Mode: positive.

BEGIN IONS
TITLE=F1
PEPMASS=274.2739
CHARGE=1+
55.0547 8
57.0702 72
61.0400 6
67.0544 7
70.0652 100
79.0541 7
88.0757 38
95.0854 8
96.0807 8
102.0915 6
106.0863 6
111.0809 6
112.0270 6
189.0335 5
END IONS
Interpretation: Ion formula C16H36NO2+; adduct and structure open. RT = 3.8 min.
Ranked candidates: Lauryldiethanolamine, CCCCCCCCCCCCN(CCO)CCO as [M+H]+ (0.32) | 2-[2-ethyldecyl(2-hydroxyethyl)amino]ethanol, CCCCCCCCC(CC)CN(CCO)CCO as [M+H]+ (0.05) | Palmitic acid, CCCCCCCCCCCCCCCC(=O)O as [M+NH4]+ (0.04) | something else (0.59)
Peak formulas, by exact mass: 111.0809: C7H11O+ | 106.0863: C4H12NO2+ | 102.0915: C5H12NO+ | 96.0807: C6H10N+ | 95.0854: C7H11+ | 88.0757: C4H10NO+ | 79.0541: C6H7+ | 70.0652: C4H8N+ | 67.0544: C5H7+ | 57.0702: C4H9+ | 55.0547: C4H7+

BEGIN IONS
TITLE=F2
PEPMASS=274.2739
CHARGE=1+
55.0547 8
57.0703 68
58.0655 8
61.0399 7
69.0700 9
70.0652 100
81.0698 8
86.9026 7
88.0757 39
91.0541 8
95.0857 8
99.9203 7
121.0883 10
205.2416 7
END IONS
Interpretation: Ion formula C16H36NO2+; adduct and structure open. RT = 3.8 min.
Ranked candidates: Lauryldiethanolamine, CCCCCCCCCCCCN(CCO)CCO as [M+H]+ (0.32) | 2-[2-ethyldecyl(2-hydroxyethyl)amino]ethanol, CCCCCCCCC(CC)CN(CCO)CCO as [M+H]+ (0.05) | Palmitic acid, CCCCCCCCCCCCCCCC(=O)O as [M+NH4]+ (0.04) | something else (0.59)
Peak formulas, by exact mass: 95.0857: C7H11+ | 88.0757: C4H10NO+ | 81.0698: C6H9+ | 70.0652: C4H8N+ | 69.0700: C5H9+ | 58.0655: C3H8N+ | 57.0703: C4H9+ | 55.0547: C4H7+

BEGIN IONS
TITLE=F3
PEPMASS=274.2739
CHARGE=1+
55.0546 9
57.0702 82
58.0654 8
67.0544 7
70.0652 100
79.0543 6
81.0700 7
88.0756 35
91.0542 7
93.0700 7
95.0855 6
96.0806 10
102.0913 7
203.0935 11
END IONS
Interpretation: Ion formula C16H36NO2+; adduct and structure open. RT = 3.9 min.
Ranked candidates: Lauryldiethanolamine, CCCCCCCCCCCCN(CCO)CCO as [M+H]+ (0.32) | 2-[2-ethyldecyl(2-hydroxyethyl)amino]ethanol, CCCCCCCCC(CC)CN(CCO)CCO as [M+H]+ (0.05) | Palmitic acid, CCCCCCCCCCCCCCCC(=O)O as [M+NH4]+ (0.04) | something else (0.59)
Peak formulas, by exact mass: 102.0913: C5H12NO+ | 96.0806: C6H10N+ | 95.0855: C7H11+ | 93.0700: C7H9+ | 88.0756: C4H10NO+ | 81.0700: C6H9+ | 79.0543: C6H7+ | 70.0652: C4H8N+ | 67.0544: C5H7+ | 58.0654: C3H8N+ | 57.0702: C4H9+ | 55.0546: C4H7+

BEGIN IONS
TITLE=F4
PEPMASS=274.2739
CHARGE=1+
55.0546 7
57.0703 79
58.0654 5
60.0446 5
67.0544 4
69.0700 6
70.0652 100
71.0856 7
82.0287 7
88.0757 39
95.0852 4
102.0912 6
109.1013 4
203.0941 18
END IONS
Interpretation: Ion formula C16H36NO2+; adduct and structure open. RT = 3.9 min.
Ranked candidates: Lauryldiethanolamine, CCCCCCCCCCCCN(CCO)CCO as [M+H]+ (0.33) | 2-[2-ethyldecyl(2-hydroxyethyl)amino]ethanol, CCCCCCCCC(CC)CN(CCO)CCO as [M+H]+ (0.05) | Palmitic acid, CCCCCCCCCCCCCCCC(=O)O as [M+NH4]+ (0.04) | something else (0.58)
Peak formulas, by exact mass: 109.1013: C8H13+ | 102.0912: C5H12NO+ | 95.0852: C7H11+ | 88.0757: C4H10NO+ | 71.0856: C5H11+ | 70.0652: C4H8N+ | 69.0700: C5H9+ | 67.0544: C5H7+ | 60.0446: C2H6NO+ | 58.0654: C3H8N+ | 57.0703: C4H9+ | 55.0546: C4H7+

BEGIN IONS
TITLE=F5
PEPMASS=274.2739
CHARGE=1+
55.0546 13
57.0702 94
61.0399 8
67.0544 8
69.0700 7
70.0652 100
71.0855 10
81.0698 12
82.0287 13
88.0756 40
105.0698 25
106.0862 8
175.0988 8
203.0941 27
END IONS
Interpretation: Ion formula C16H36NO2+; adduct and structure open. RT = 3.9 min.
Ranked candidates: Lauryldiethanolamine, CCCCCCCCCCCCN(CCO)CCO as [M+H]+ (0.32) | 2-[2-ethyldecyl(2-hydroxyethyl)amino]ethanol, CCCCCCCCC(CC)CN(CCO)CCO as [M+H]+ (0.05) | Palmitic acid, CCCCCCCCCCCCCCCC(=O)O as [M+NH4]+ (0.04) | something else (0.59)
Peak formulas, by exact mass: 106.0862: C4H12NO2+ | 88.0756: C4H10NO+ | 81.0698: C6H9+ | 71.0855: C5H11+ | 70.0652: C4H8N+ | 69.0700: C5H9+ | 67.0544: C5H7+ | 57.0702: C4H9+ | 55.0546: C4H7+

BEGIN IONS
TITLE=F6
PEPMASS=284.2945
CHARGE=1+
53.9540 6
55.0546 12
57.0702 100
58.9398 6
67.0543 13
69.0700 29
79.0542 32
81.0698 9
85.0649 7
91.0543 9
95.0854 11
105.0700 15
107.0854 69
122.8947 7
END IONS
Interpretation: Ion formula C18H38NO+; adduct and structure open. RT = 4.0 min.
Peak formulas, by exact mass: 107.0854: C8H11+ | 95.0854: C7H11+ | 85.0649: C5H9O+ | 81.0698: C6H9+ | 79.0542: C6H7+ | 69.0700: C5H9+ | 67.0543: C5H7+ | 57.0702: C4H9+ | 55.0546: C4H7+

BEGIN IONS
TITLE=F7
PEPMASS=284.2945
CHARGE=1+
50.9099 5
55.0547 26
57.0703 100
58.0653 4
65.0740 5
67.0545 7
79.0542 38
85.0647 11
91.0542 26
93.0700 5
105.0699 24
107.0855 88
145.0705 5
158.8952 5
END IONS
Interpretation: Ion formula C18H38NO+; adduct and structure open. RT = 4.0 min.
Peak formulas, by exact mass: 107.0855: C8H11+ | 93.0700: C7H9+ | 85.0647: C5H9O+ | 79.0542: C6H7+ | 67.0545: C5H7+ | 58.0653: C3H8N+ | 57.0703: C4H9+ | 55.0547: C4H7+

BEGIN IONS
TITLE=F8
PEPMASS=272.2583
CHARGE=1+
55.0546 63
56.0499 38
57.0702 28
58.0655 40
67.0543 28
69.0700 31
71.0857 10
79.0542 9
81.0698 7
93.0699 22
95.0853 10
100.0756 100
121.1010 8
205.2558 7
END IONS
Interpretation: C16H34NO2+; most likely C16H33NO2 as [M+H]+. No structure assigned. RT = 4.0 min.
Peak formulas, by exact mass: 121.1010: C9H13+ | 100.0756: C5H10NO+ | 95.0853: C7H11+ | 93.0699: C7H9+ | 81.0698: C6H9+ | 79.0542: C6H7+ | 71.0857: C5H11+ | 69.0700: C5H9+ | 67.0543: C5H7+ | 58.0655: C3H8N+ | 57.0702: C4H9+ | 56.0499: C3H6N+ | 55.0546: C4H7+

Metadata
Source given for the study: Bacteroidetes
MS platform: Q Exactive
Preparation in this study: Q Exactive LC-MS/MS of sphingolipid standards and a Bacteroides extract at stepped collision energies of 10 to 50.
Genotype: wild type
Method: MS/MS collision energy 40
Data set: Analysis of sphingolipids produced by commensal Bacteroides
Tags: sphingolipids, bacteria, Bacteroides, microbiome, ceramides
